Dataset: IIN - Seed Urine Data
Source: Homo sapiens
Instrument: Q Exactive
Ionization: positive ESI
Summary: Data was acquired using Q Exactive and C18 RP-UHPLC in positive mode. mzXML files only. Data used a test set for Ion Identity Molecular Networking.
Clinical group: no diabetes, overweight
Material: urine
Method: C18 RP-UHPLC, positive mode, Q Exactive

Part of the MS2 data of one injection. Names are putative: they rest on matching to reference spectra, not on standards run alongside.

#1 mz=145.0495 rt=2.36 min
71.049 | 268 [C4H7O+ (C2H2O3 lost)]
81.034 | 101 [C5H5O+ (CH2O2 + H2O lost)]
84.044 | 50
84.960 | 59
85.028 | 146 [C4H5O2+ (C2H4O2 lost)]
85.040 | 47
86.060 | 437
98.060 | 294
98.096 | 437
99.044 | 1000 [C5H7O2+ (CH2O2 lost)]
99.100 | 55
100.076 | 121
127.039 | 223 [C6H7O3+ (H2O lost)]
145.049 | 247 [C6H9O4+ precursor]
ID: Composition C6H9O4+; not identified further. (p = 1.00)

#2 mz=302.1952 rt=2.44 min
60.081 | 171 [C3H10N+]
81.070 | 582 [C6H9+]
85.028 | 430 [C4H5O2+]
99.080 | 1000 [C6H11O+]
100.084 | 31
141.091 | 38
144.102 | 53 [C7H14NO2+]
145.050 | 41 [C6H9O4+]
159.102 | 57 [C8H15O3+]
243.122 | 104 [C12H19O5+ (C3H9N lost)]
302.195 | 845 [C15H28NO5+ precursor]
ID: CAR 8:1;O, C15H27NO5, [M+H]+; acylcarnitine by its class-specific fragments. Only the carbons, unsaturation and extra oxygens of the chain are known.

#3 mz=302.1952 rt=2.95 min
55.055 | 91 [C4H7+]
60.081 | 127 [C3H10N+]
61.040 | 89
83.086 | 63 [C6H11+]
85.028 | 105 [C4H5O2+]
97.101 | 146 [C7H13+]
116.071 | 77 [C5H10NO2+]
125.096 | 91 [C8H13O+]
132.102 | 243 [C6H14NO2+]
138.032 | 54
178.107 | 60 [C7H16NO4+]
239.118 | 98
243.123 | 68 [C12H19O5+ (C3H9N lost)]
302.195 | 1000 [C15H28NO5+ precursor]
ID: Level 3: CAR 8:1;O | C15H27NO5 | [M+H]+.

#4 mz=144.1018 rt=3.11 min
69.034 | 55 [C4H5O+ (C3H9NO lost)]
70.065 | 81 [C4H8N+ (C3H6O2 lost)]
71.049 | 188 [C4H7O+ (C3H7NO lost)]
81.034 | 67 [C5H5O+ (C2H9NO lost)]
84.044 | 89 [C4H6NO+ (C3H8O lost)]
84.960 | 154
85.028 | 107 [C4H5O2+ (C3H9N lost)]
98.060 | 508 [C5H8NO+ (C2H6O lost)]
98.096 | 977 [C6H12N+ (CH2O2 lost)]
99.044 | 781 [C5H7O2+ (C2H7N lost)]
126.055 | 54
126.091 | 64 [C7H12NO+ (H2O lost)]
127.039 | 187
144.102 | 1000 [C7H14NO2+ precursor]
ID: Composition C7H14NO2+; not identified further. (p = 1.00)

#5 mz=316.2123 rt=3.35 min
57.070 | 43 [C4H9+]
60.081 | 206 [C3H10N+]
85.028 | 414 [C4H5O2+]
85.101 | 804 [C6H13+]
113.096 | 60 [C7H13O+]
126.091 | 37 [C7H12NO+]
144.102 | 100 [C7H14NO2+]
145.050 | 37 [C6H9O4+]
155.107 | 44 [C9H15O2+]
162.113 | 30
173.117 | 64 [C9H17O3+]
253.100 | 44
257.138 | 42 [C13H21O5+ (C3H9N lost)]
316.211 | 1000 [C16H30NO5+ precursor]
ID: acylcarnitine; CAR 9:1;O; C16H29NO5; [M+H]+.

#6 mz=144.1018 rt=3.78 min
70.065 | 66 [C4H8N+ (C3H6O2 lost)]
71.049 | 145 [C4H7O+ (C3H7NO lost)]
79.018 | 59 [C5H3O+ (C2H11NO lost)]
81.033 | 54 [C5H5O+ (C2H9NO lost)]
84.044 | 54 [C4H6NO+ (C3H8O lost)]
84.081 | 54 [C5H10N+ (C2H4O2 lost)]
84.960 | 136
85.028 | 91 [C4H5O2+ (C3H9N lost)]
98.060 | 502 [C5H8NO+ (C2H6O lost)]
98.096 | 1000 [C6H12N+ (CH2O2 lost)]
99.044 | 582 [C5H7O2+ (C2H7N lost)]
126.091 | 52 [C7H12NO+ (H2O lost)]
127.039 | 144
144.102 | 998 [C7H14NO2+ precursor]
ID: Composition C7H14NO2+; not identified further. (p = 1.00)

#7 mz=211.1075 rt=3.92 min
70.065 | 252 [C4H8N+]
81.070 | 15 [C6H9+]
86.060 | 163 [C4H8NO+]
95.085 | 13 [C7H11+]
98.060 | 62 [C5H8NO+]
111.044 | 25 [C6H7O2+]
114.055 | 75 [C5H8NO2+ (C5H7NO lost)]
133.101 | 14
147.116 | 13
151.112 | 129
164.082 | 17
168.946 | 17
194.093 | 25
211.108 | 1000 [C10H15N2O3+ precursor]
ID: C10H15N2O3+; most likely C10H14N2O3 as [M+H]+. No structure assigned. Likely class: Carboxylic acids and derivatives. (p = 0.98).
Chance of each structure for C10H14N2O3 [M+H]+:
- 0.43 Cyclic-Pro-hyp, O=C1C2CC(O)CN2C(=O)C2CCCN12
- 0.57 something else

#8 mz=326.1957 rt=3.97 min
60.081 | 48 [C3H10N+]
85.028 | 1000 [C4H5O2+]
144.102 | 35
165.091 | 184 [C10H13O2+]
183.101 | 723 [C10H15O3+]
184.105 | 32
267.122 | 243 [C14H19O5+ (C3H9N lost)]
326.196 | 367 [C17H28NO5+ precursor]
ID: CAR 10:3;O, C17H27NO5, [M+H]+; acylcarnitine by its class-specific fragments.

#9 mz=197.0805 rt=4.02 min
81.070 | 50 [C6H9+]
109.065 | 45 [C7H9O+ (C3H4O3 lost)]
111.044 | 54 [C6H7O2+ (C4H6O2 lost)]
113.964 | 46
123.080 | 102 [C8H11O+ (C2H2O3 lost)]
136.052 | 68 [C8H8O2+•]
137.060 | 95 [C8H9O2+ (C2H4O2 lost)]
151.075 | 443 [C9H11O2+ (CH2O2 lost)]
152.081 | 49
154.062 | 461 [C8H10O3+•]
164.047 | 43
169.086 | 307 [C9H13O3+ (CO lost)]
182.057 | 246 [C9H10O4+•]
197.081 | 1000 [C10H13O4+ precursor]
ID: Composition C10H13O4+; not identified further. (p = 1.00)

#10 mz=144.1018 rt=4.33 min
70.065 | 68 [C4H8N+ (C3H6O2 lost)]
71.049 | 106 [C4H7O+ (C3H7NO lost)]
79.018 | 106 [C5H3O+ (C2H11NO lost)]
84.081 | 49 [C5H10N+ (C2H4O2 lost)]
84.960 | 172
85.029 | 78 [C4H5O2+ (C3H9N lost)]
88.023 | 74
98.060 | 434 [C5H8NO+ (C2H6O lost)]
98.096 | 1000 [C6H12N+ (CH2O2 lost)]
99.044 | 401 [C5H7O2+ (C2H7N lost)]
121.966 | 49
122.019 | 59
127.039 | 105
144.102 | 925 [C7H14NO2+ precursor]
ID: Composition C7H14NO2+; not identified further. (p = 1.00)

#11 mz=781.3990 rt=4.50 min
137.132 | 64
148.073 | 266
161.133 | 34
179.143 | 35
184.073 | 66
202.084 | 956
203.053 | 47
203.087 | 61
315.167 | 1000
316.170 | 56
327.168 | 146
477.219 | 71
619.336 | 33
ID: No annotation.

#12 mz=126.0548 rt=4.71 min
80.050 | 167 [C5H6N+ (CH2O2 lost)]
81.034 | 133 [C5H5O+ (CH3NO lost)]
82.065 | 36 [C5H8N+ (CO2 lost)]
84.044 | 70 [C4H6NO+ (C2H2O lost)]
84.081 | 63
84.960 | 133
85.040 | 53
96.068 | 95
97.076 | 117
98.060 | 57 [C5H8NO+ (CO lost)]
99.044 | 29 [C5H7O2+ (HCN lost)]
108.044 | 606 [C6H6NO+ (H2O lost)]
109.029 | 28 [C6H5O2+ (NH3 lost)]
126.055 | 1000 [C6H8NO2+ precursor]
ID: C6H8NO2+; most likely C6H7NO2 as [M+H]+. No structure assigned. (p = 0.92).
Chance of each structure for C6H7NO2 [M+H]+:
- 0.14 4-aminobenzene-1,3-diol, Nc1ccc(O)cc1O
- 0.12 4-Aminocatechol, Nc1ccc(O)c(O)c1
- 0.07 3-aminobenzene-1,2-diol, Nc1cccc(O)c1O
- 0.05 2-aminobenzene-1,3-diol, Nc1c(O)cccc1O
- 0.04 aminohydroquinone, Nc1cc(O)ccc1O
- 0.58 something else

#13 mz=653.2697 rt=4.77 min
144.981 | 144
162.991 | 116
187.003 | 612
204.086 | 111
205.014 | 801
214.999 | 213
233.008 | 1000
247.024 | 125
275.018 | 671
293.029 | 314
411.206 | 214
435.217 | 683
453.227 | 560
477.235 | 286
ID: Unknown.

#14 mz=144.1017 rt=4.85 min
70.065 | 57 [C4H8N+ (C3H6O2 lost)]
71.049 | 83 [C4H7O+ (C3H7NO lost)]
79.018 | 153 [C5H3O+ (C2H11NO lost)]
84.960 | 186
85.028 | 56 [C4H5O2+ (C3H9N lost)]
88.023 | 92
98.060 | 417 [C5H8NO+ (C2H6O lost)]
98.096 | 1000 [C6H12N+ (CH2O2 lost)]
99.044 | 343 [C5H7O2+ (C2H7N lost)]
100.020 | 69
102.970 | 51
121.966 | 70
127.039 | 92
144.102 | 988 [C7H14NO2+ precursor]
ID: Composition C7H14NO2+; not identified further. (p = 1.00)

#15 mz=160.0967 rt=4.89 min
57.070 | 219 [C4H9+]
72.081 | 216 [C4H10N+ (C3H4O3 lost)]
76.039 | 171 [C2H6NO2+ (C5H8O lost)]
85.065 | 107 [C5H9O+ (C2H5NO2 lost)]
86.060 | 193 [C4H8NO+ (C3H6O2 lost)]
98.024 | 142 [C4H4NO2+ (C3H10O lost)]
98.060 | 194 [C5H8NO+ (C2H6O2 lost)]
100.076 | 1000 [C5H10NO+ (C2H4O2 lost)]
114.091 | 150 [C6H12NO+ (CH2O2 lost)]
132.969 | 359
135.008 | 101
142.086 | 336 [C7H12NO2+ (H2O lost)]
150.980 | 204
160.097 | 208 [C7H14NO3+ precursor]
ID: C7H14NO3+; most likely C7H13NO3 as [M+H]+. No structure assigned. (p = 0.99).
Chance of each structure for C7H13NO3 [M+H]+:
- 0.07 Gly-C5:0, CCCCC(=O)NCC(=O)O
- 0.04 Isovalerylglycine, CC(C)CC(=O)NCC(=O)O
- 0.03 2-methylbutyrylglycine, CCC(C)C(=O)NCC(=O)O
- 0.86 something else

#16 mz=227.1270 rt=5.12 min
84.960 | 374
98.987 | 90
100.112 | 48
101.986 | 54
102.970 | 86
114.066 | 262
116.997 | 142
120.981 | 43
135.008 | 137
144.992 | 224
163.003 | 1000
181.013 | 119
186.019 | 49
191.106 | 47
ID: Unknown.

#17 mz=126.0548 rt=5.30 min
80.050 | 152 [C5H6N+ (CH2O2 lost)]
81.034 | 103 [C5H5O+ (CH3NO lost)]
84.044 | 65 [C4H6NO+ (C2H2O lost)]
84.081 | 52
84.960 | 164
85.040 | 63
96.068 | 92
97.076 | 143
98.060 | 64 [C5H8NO+ (CO lost)]
99.044 | 35 [C5H7O2+ (HCN lost)]
102.970 | 46
108.044 | 617 [C6H6NO+ (H2O lost)]
109.040 | 36
126.055 | 1000 [C6H8NO2+ precursor]
ID: C6H8NO2+; most likely C6H7NO2 as [M+H]+. No structure assigned. Likely class: Phenols. (p = 0.92).
Chance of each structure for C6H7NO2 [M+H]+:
- 0.14 4-aminobenzene-1,3-diol, Nc1ccc(O)cc1O
- 0.12 4-Aminocatechol, Nc1ccc(O)c(O)c1
- 0.07 3-aminobenzene-1,2-diol, Nc1cccc(O)c1O
- 0.05 2-aminobenzene-1,3-diol, Nc1c(O)cccc1O
- 0.04 aminohydroquinone, Nc1cc(O)ccc1O
- 0.58 something else

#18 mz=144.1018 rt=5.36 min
71.049 | 66 [C4H7O+ (C3H7NO lost)]
79.018 | 229 [C5H3O+ (C2H11NO lost)]
84.960 | 193
85.028 | 75 [C4H5O2+ (C3H9N lost)]
88.023 | 164
98.060 | 412 [C5H8NO+ (C2H6O lost)]
98.096 | 988 [C6H12N+ (CH2O2 lost)]
99.044 | 326 [C5H7O2+ (C2H7N lost)]
100.020 | 64
121.966 | 164
122.019 | 54
127.039 | 73
135.008 | 60
144.102 | 1000 [C7H14NO2+ precursor]
ID: Composition C7H14NO2+; not identified further. (p = 1.00)

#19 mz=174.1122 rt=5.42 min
86.060 | 150 [C4H8NO+ (C4H8O2 lost)]
86.096 | 509 [C5H12N+ (C3H4O3 lost)]
89.964 | 267
90.055 | 290 [C3H8NO2+ (C5H8O lost)]
100.076 | 1000 [C5H10NO+ (C3H6O2 lost)]
113.964 | 351
128.071 | 258 [C6H10NO2+ (C2H6O lost)]
128.107 | 317 [C7H14NO+ (CH2O2 lost)]
131.974 | 189
132.969 | 301
146.060 | 406
151.938 | 206
156.102 | 330 [C8H14NO2+ (H2O lost)]
174.113 | 563 [C8H16NO3+ precursor]
ID: C8H16NO3+; most likely C8H15NO3 as [M+H]+. No structure assigned. (p = 0.94).
Chance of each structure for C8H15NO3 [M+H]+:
- 0.16 N-acetyl-l-leucine, CC(=O)NC(CC(C)C)C(=O)O
- 0.04 N-Acetyl-allo-isoleucine, CCC(C)C(NC(C)=O)C(=O)O
- 0.04 N-acetyl-d-norleucine, CCCCC(NC(C)=O)C(=O)O
- 0.76 something else

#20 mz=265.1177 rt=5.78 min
84.044 | 189 [C4H6NO+]
84.960 | 70
91.054 | 130 [C7H7+]
129.066 | 93 [C5H9N2O2+]
130.050 | 1000 [C5H8NO3+]
136.076 | 151 [C8H10NO+]
144.992 | 117
147.076 | 82 [C5H11N2O3+]
163.003 | 474
205.024 | 59
ID: Level 3: C13H16N2O4 | [M+H]+ | Phenylacetylglutamine or isomer | NC(=O)CCC(NC(=O)Cc1ccccc1)C(=O)O. Belongs to Organic acids and derivatives > Carboxylic acids and derivatives.

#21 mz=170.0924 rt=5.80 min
84.044 | 229 [C4H6NO+ (C3H6N2O lost)]
89.071 | 198 [C3H9N2O+ (C4H3NO lost)]
95.013 | 1000 [C5H3O2+ (C2H9N3 lost)]
96.068 | 315
100.076 | 308 [C5H10NO+ (C2H2N2O lost)]
109.076 | 390 [C6H9N2+ (CH3NO2 lost)]
124.039 | 321 [C6H6NO2+ (CH6N2 lost)]
124.076 | 188
124.087 | 529 [C6H10N3+ (CH2O2 lost)]
126.102 | 163 [C6H12N3+ (CO2 lost)]
130.050 | 231
147.025 | 177
152.070 | 224
170.093 | 527 [C7H12N3O2+ precursor]
ID: C7H12N3O2+; most likely C7H11N3O2 as [M+H]+. No structure assigned. Likely class: Carboxylic acids and derivatives. (p = 0.96).
Chance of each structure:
- 0.07 3-methylhistidine, C[n+]1c[nH]cc1CC(N)C(=O)O as [M+H]+
- 0.06 1-Methyl-L-histidine, Cn1cnc(CC(N)C(=O)O)c1 as [M+H]+
- 0.87 something else

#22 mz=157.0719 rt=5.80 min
55.055 | 42
74.938 | 46
83.049 | 113
86.071 | 44 [C3H8N3+ (C2HNO2 lost)]
98.060 | 76
110.071 | 42
111.055 | 78
112.076 | 98
114.066 | 1000 [C4H8N3O+ (HNCO lost)]
115.964 | 149
116.071 | 88
133.975 | 60
140.045 | 45 [C5H6N3O2+ (NH3 lost)]
157.072 | 70 [C5H9N4O2+ precursor]
ID: C5H9N4O2+; most likely C5H8N4O2 as [M+H]+. No structure assigned. (p = 0.93)

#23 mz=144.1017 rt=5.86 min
56.965 | 60
62.929 | 102
70.065 | 60 [C4H8N+ (C3H6O2 lost)]
79.018 | 311 [C5H3O+ (C2H11NO lost)]
84.960 | 182
88.023 | 232
98.060 | 413 [C5H8NO+ (C2H6O lost)]
98.096 | 1000 [C6H12N+ (CH2O2 lost)]
99.044 | 286 [C5H7O2+ (C2H7N lost)]
100.020 | 69
103.955 | 62
121.966 | 606
127.039 | 76
144.102 | 994 [C7H14NO2+ precursor]
ID: Composition C7H14NO2+; not identified further. (p = 0.95)

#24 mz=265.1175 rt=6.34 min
84.044 | 206 [C4H6NO+]
84.960 | 69
91.054 | 183 [C7H7+]
101.071 | 35 [C4H9N2O+]
129.066 | 148 [C5H9N2O2+]
130.050 | 1000 [C5H8NO3+]
136.076 | 154 [C8H10NO+]
144.992 | 125
147.076 | 101 [C5H11N2O3+]
163.003 | 409
205.024 | 35
ID: Formula C13H16N2O4, ion [M+H]+. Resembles Phenylacetylglutamine (NC(=O)CCC(NC(=O)Cc1ccccc1)C(=O)O) but not peak for peak; possibly an isomer. Belongs to Organic acids and derivatives > Carboxylic acids and derivatives.

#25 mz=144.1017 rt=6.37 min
56.965 | 67
62.929 | 144
71.049 | 67 [C4H7O+ (C3H7NO lost)]
79.018 | 391 [C5H3O+ (C2H11NO lost)]
84.960 | 158
88.023 | 278
98.060 | 424 [C5H8NO+ (C2H6O lost)]
98.096 | 1000 [C6H12N+ (CH2O2 lost)]
99.044 | 258 [C5H7O2+ (C2H7N lost)]
100.020 | 90
103.955 | 83
121.966 | 863
127.039 | 69
144.102 | 930 [C7H14NO2+ precursor]
ID: Composition C7H14NO2+; not identified further. (p = 0.95)

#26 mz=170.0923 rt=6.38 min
84.044 | 281 [C4H6NO+ (C3H6N2O lost)]
89.071 | 195 [C3H9N2O+ (C4H3NO lost)]
95.013 | 1000 [C5H3O2+ (C2H9N3 lost)]
96.068 | 349
100.075 | 384 [C5H10NO+ (C2H2N2O lost)]
109.076 | 492 [C6H9N2+ (CH3NO2 lost)]
124.039 | 421 [C6H6NO2+ (CH6N2 lost)]
124.076 | 240
124.087 | 627 [C6H10N3+ (CH2O2 lost)]
125.071 | 220 [C6H9N2O+ (CH3NO lost)]
130.050 | 402
147.025 | 240
152.070 | 287
170.092 | 568 [C7H12N3O2+ precursor]
ID: C7H12N3O2+; most likely C7H11N3O2 as [M+H]+. No structure assigned. Likely class: Carboxylic acids and derivatives. (p = 0.96).
Chance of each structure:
- 0.07 3-methylhistidine, C[n+]1c[nH]cc1CC(N)C(=O)O as [M+H]+
- 0.06 1-Methyl-L-histidine, Cn1cnc(CC(N)C(=O)O)c1 as [M+H]+
- 0.87 something else

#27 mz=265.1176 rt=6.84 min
84.044 | 177 [C4H6NO+]
91.054 | 136 [C7H7+ benzyl/tropylium]
129.066 | 137 [C5H9N2O2+]
130.050 | 1000 [C5H8NO3+ (piece *C(CCC(N)=O)C(=O)O)]
136.076 | 134 [C8H10NO+ (piece *NC(=O)Cc1ccccc1)]
144.992 | 60
147.076 | 89 [C5H11N2O3+ (piece *NC(CCC(N)=O)C(=O)O)]
163.003 | 170
ID: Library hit: Phenylacetylglutamine; C13H16N2O4; [M+H]+; NC(=O)CCC(NC(=O)Cc1ccccc1)C(=O)O. (Carboxylic acids and derivatives)

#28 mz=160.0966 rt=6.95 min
57.070 | 255 [C4H9+]
61.040 | 99
72.081 | 161 [C4H10N+ (C3H4O3 lost)]
76.040 | 191 [C2H6NO2+ (C5H8O lost)]
85.065 | 104 [C5H9O+ (C2H5NO2 lost)]
86.060 | 155 [C4H8NO+ (C3H6O2 lost)]
98.060 | 201 [C5H8NO+ (C2H6O2 lost)]
100.076 | 1000 [C5H10NO+ (C2H4O2 lost)]
114.092 | 129 [C6H12NO+ (CH2O2 lost)]
117.959 | 103
132.969 | 563
142.086 | 271 [C7H12NO2+ (H2O lost)]
150.980 | 342
160.097 | 266 [C7H14NO3+ precursor]
ID: C7H14NO3+; most likely C7H13NO3 as [M+H]+. No structure assigned. (p = 0.97).
Chance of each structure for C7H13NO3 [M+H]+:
- 0.16 Gly-C5:0, CCCCC(=O)NCC(=O)O
- 0.05 Isovalerylglycine, CC(C)CC(=O)NCC(=O)O
- 0.03 2-methylbutyrylglycine, CCC(C)C(=O)NCC(=O)O
- 0.76 something else

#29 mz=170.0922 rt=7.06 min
84.044 | 451 [C4H6NO+ (C3H6N2O lost)]
89.071 | 239 [C3H9N2O+ (C4H3NO lost)]
95.013 | 1000 [C5H3O2+ (C2H9N3 lost)]
96.068 | 269
100.076 | 304 [C5H10NO+ (C2H2N2O lost)]
109.076 | 368 [C6H9N2+ (CH3NO2 lost)]
124.039 | 335 [C6H6NO2+ (CH6N2 lost)]
124.076 | 204
124.087 | 517 [C6H10N3+ (CH2O2 lost)]
125.071 | 215 [C6H9N2O+ (CH3NO lost)]
128.071 | 145 [C6H10NO2+ (CH2N2 lost)]
130.050 | 356
152.070 | 223
170.093 | 476 [C7H12N3O2+ precursor]
ID: C7H12N3O2+; most likely C7H11N3O2 as [M+H]+. No structure assigned. Likely class: Carboxylic acids and derivatives. (p = 0.96).
Chance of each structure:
- 0.07 3-methylhistidine, C[n+]1c[nH]cc1CC(N)C(=O)O as [M+H]+
- 0.06 1-Methyl-L-histidine, Cn1cnc(CC(N)C(=O)O)c1 as [M+H]+
- 0.87 something else

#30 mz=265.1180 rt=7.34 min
84.044 | 273 [C4H6NO+]
91.054 | 122 [C7H7+ benzyl/tropylium]
101.071 | 32 [C4H9N2O+]
129.065 | 124 [C5H9N2O2+]
130.050 | 1000 [C5H8NO3+ (piece *C(CCC(N)=O)C(=O)O)]
136.075 | 168 [C8H10NO+ (piece *NC(=O)Cc1ccccc1)]
147.076 | 101 [C5H11N2O3+ (piece *NC(CCC(N)=O)C(=O)O)]
163.003 | 109
ID: Putatively Phenylacetylglutamine (C13H16N2O4, [M+H]+): NC(=O)CCC(NC(=O)Cc1ccccc1)C(=O)O. Class: Carboxylic acids and derivatives.
